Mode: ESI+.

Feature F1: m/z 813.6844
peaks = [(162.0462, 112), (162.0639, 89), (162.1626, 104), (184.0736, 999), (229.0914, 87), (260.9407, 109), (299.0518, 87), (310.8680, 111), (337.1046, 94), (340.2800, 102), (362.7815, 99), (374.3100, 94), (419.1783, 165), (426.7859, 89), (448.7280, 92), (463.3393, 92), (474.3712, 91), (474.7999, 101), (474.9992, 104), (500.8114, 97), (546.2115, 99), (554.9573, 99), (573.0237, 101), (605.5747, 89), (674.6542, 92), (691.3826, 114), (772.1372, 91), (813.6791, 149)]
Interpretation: SM 42:2;O2, C47H93N2O6P, [M+H]+; sphingomyelin by its class-specific fragments. RT 452 s.
Peak assignments: 184.0736 C5H15NO4P+; 474.3712 C26H53NO4P+; 674.6542 C41H89NO3P+ loss of C6H5NO3

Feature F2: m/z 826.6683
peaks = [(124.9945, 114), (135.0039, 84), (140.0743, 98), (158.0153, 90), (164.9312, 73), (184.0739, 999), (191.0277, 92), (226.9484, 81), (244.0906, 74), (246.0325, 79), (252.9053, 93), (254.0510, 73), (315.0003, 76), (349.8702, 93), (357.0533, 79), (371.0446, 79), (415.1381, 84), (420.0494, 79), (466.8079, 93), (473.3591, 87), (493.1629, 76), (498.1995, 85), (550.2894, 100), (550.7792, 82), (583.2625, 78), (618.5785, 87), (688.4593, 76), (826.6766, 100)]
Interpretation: Level 3: PC O-40:3 | C48H92NO7P | [M+H]+. RT 486 s.
Peak assignments: 184.0739 C5H15NO4P+; 618.5785 C40H76NO3+; 826.6766 C48H93NO7P+ precursor

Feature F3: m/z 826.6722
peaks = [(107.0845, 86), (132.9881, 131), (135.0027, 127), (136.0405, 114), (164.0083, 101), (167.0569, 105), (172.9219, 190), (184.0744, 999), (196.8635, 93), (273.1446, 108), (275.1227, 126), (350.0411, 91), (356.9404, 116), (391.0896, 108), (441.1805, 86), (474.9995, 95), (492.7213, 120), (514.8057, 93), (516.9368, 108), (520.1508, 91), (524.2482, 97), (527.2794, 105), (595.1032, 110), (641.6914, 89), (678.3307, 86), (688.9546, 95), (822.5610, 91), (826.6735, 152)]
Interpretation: ether phosphatidylcholine; PC O-40:3; C48H92NO7P; [M+H]+. RT 489 s.
Peak assignments: 107.0845 C8H11+; 167.0569 C8H9NO3+•; 273.1446 C10H26O6P+; 641.6914 C46H89+ loss of C2H4NO7P; 826.6735 C48H93NO7P+ precursor

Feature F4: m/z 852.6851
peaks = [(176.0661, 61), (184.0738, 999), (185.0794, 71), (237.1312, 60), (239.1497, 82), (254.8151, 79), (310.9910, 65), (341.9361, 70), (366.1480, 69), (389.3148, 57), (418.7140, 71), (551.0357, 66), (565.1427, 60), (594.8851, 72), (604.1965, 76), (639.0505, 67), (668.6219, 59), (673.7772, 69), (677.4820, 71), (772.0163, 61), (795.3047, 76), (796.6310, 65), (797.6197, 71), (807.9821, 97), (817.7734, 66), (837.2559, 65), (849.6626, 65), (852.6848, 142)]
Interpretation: ether phosphatidylcholine; PC O-42:4; C50H94NO7P; [M+H]+. RT 492 s.
Peak assignments: 184.0738 C5H15NO4P+; 852.6848 C50H95NO7P+ precursor

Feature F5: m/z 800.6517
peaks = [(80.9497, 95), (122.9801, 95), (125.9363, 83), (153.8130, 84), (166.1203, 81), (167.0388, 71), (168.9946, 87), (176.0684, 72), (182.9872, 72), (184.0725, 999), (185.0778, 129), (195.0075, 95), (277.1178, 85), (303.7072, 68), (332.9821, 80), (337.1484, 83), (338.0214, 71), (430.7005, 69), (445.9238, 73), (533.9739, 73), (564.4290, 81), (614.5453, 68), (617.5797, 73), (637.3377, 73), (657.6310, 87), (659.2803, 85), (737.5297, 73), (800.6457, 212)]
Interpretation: Level 3: PC O-38:2 | C46H90NO7P | [M+H]+. RT 524 s.
Peak assignments: 184.0725 C5H15NO4P+; 657.6310 C41H86O3P+ loss of C5H5NO4; 800.6457 C46H91NO7P+ precursor

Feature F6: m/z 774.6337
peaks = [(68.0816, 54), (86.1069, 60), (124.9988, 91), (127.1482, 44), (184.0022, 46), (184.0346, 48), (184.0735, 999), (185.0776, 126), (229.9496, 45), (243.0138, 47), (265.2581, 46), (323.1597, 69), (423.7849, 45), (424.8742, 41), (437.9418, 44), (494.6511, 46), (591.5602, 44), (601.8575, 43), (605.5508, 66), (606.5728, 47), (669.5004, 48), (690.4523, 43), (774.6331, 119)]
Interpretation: Lipid: PC O-36:1 (C44H88NO7P, [M+H]+). Only the total of carbons and double bonds is known. RT 542 s.
Peak assignments: 124.9988 C2H6O4P+; 127.1482 C9H19+; 184.0735 C5H15NO4P+; 323.1597 C14H28O6P+; 605.5508 C39H73O4+ loss of C5H16NO3P; 774.6331 C44H89NO7P+ precursor

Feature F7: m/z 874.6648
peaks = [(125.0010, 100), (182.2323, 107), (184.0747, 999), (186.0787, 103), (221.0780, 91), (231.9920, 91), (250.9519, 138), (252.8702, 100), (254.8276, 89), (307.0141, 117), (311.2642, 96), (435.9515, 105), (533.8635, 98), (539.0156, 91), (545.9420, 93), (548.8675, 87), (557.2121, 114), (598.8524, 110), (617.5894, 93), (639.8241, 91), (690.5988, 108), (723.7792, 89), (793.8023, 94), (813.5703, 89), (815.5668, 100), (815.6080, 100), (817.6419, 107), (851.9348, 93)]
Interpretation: [M+H]+ of PC O-44:7, C52H92NO7P (rule-based lipid annotation). Only the total of carbons and double bonds is known. RT 546 s.
Peak assignments: 184.0747 C12H10NO+; 817.6419 C50H90O6P+ loss of C2H3NO

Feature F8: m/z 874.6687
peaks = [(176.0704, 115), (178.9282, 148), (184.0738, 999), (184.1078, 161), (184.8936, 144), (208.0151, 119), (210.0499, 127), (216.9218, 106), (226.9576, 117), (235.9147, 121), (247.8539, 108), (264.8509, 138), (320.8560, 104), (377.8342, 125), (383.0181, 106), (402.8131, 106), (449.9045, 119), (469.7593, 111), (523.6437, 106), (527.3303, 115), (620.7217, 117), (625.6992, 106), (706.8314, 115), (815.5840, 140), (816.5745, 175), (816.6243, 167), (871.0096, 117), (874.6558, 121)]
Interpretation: ether phosphatidylcholine; PC O-44:7; C52H92NO7P; [M+H]+. RT 554 s.
Peak assignments: 176.0704 C10H10NO2+; 184.0738 C5H15NO4P+; 208.0151 C9H7NO3P+; 816.6243 C49H87NO6P+ loss of C3H6O

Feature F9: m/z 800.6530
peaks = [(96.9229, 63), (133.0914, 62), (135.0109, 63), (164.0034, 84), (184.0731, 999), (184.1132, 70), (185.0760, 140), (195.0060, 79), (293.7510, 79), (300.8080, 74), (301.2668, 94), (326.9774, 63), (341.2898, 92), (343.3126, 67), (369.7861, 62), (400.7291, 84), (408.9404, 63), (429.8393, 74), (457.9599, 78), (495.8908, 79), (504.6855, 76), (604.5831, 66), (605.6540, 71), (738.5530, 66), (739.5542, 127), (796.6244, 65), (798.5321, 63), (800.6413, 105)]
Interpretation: [M+H]+ of PC O-38:2, C46H90NO7P (rule-based lipid annotation). Sum composition; the individual chains are not resolved. RT 587 s.
Peak assignments: 184.0731 C5H15NO4P+; 184.1132 C13H14N+; 195.0060 C5H8O6P+

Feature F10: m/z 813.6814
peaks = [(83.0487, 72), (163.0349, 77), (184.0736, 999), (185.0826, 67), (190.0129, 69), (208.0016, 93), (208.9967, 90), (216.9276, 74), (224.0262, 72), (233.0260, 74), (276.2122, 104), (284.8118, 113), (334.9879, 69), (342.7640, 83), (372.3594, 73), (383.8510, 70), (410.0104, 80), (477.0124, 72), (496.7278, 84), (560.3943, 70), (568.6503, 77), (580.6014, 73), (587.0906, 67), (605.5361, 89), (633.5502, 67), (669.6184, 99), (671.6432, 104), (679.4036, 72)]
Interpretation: Fragments are those of a sphingomyelin. Mass fits SM 42:2;O2, C47H93N2O6P, as [M+H]+. RT 587 s.
Peak assignments: 83.0487 C5H7O+; 184.0736 C5H15NO4P+; 208.9967 C4H6N2O6P+; 580.6014 C38H78NO2+; 605.5361 C34H74N2O4P+

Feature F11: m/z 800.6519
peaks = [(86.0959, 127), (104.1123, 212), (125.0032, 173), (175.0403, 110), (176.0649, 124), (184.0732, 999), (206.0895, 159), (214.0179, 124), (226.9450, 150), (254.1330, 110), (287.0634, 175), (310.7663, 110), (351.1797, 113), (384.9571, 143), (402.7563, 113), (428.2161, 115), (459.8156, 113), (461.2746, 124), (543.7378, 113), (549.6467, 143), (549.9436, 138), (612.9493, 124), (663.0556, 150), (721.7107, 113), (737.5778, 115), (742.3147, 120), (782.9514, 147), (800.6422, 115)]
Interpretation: [M+H]+ of PC O-38:2, C46H90NO7P (rule-based lipid annotation). RT 593 s.
Peak assignments: 86.0959 C5H12N+; 184.0732 C5H15NO4P+

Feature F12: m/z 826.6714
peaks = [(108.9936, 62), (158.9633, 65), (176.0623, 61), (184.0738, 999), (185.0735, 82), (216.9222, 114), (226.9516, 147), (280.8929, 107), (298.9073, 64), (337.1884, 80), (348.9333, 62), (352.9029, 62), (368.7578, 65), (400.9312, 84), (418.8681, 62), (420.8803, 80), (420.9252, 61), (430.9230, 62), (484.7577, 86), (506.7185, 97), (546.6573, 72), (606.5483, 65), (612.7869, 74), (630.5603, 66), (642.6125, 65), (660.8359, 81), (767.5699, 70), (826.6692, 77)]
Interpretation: ether phosphatidylcholine; PC O-40:3; C48H92NO7P; [M+H]+. RT 797 s.
Peak assignments: 184.0738 C5H15NO4P+; 606.5483 C38H72NO4+; 630.5603 C37H77NO4P+ loss of C11H16O3; 826.6692 C48H93NO7P+ precursor

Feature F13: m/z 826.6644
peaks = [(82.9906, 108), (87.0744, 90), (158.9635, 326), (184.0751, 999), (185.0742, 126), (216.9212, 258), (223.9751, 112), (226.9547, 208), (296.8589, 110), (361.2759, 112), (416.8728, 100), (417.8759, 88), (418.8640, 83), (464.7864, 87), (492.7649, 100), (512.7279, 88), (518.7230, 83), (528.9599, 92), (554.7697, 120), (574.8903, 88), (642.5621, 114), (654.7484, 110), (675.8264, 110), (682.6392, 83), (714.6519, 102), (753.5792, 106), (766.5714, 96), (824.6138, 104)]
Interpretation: Level 3: PC O-40:3 | C48H92NO7P | [M+H]+. Only the total of carbons and double bonds is known. RT 799 s.
Peak assignments: 184.0751 C12H10NO+; 714.6519 C43H89NO4P+ loss of C5H4O3; 753.5792 C44H82O7P+ loss of C4H11N

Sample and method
Sample origin: Homo sapiens
MS platform: maXis
Material: mouth rinse
Method: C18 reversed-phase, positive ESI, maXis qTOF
Data set: Cross Sectional CF Sputum Samples
